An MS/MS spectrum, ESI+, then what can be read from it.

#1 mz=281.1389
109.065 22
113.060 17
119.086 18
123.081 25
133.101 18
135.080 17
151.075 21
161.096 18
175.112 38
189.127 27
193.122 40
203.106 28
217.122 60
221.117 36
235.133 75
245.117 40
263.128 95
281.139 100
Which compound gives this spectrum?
Formula only (level 4): C15H20O5, [M+H]+. RT 4.3 min.
Annotated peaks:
- 109.065 C7H9O+ (loss of C8H12O4)
- 113.060 C6H9O2+ (loss of C9H12O3)
- 119.086 C9H11+ (loss of C6H10O5)
- 123.081 C8H11O+ (loss of C7H10O4)
- 133.101 C10H13+ (loss of C5H8O5)
- 135.080 C9H11O+ (loss of C6H10O4)
- 151.075 C9H11O2+ (loss of C6H10O3)
- 161.096 C11H13O+ (loss of C4H8O4)
- 175.112 C12H15O+ (loss of C3H6O4)
- 189.127 C13H17O+ (loss of C2H4O4)
- 193.122 C12H17O2+ (loss of C3H4O3)
- 203.106 C13H15O2+ (loss of C2H6O3)
- 217.122 C14H17O2+ (loss of CH2O2 + H2O)
- 221.117 C13H17O3+ (loss of C2H4O2)
- 235.133 C14H19O3+ (loss of CH2O2)
- 245.117 C15H17O3+ (loss of 2 H2O)
- 263.128 C15H19O4+ (loss of H2O)
- 281.139 C15H21O5+ precursor

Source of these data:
Source given for the study: Cyanobacteria
Instrument: Q Exactive
Preparation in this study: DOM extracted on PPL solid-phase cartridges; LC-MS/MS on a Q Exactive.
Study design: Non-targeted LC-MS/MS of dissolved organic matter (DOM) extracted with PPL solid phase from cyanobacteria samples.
Extract: PPL solid phase extraction
Material: dissolved organic matter PPL extract
Dataset: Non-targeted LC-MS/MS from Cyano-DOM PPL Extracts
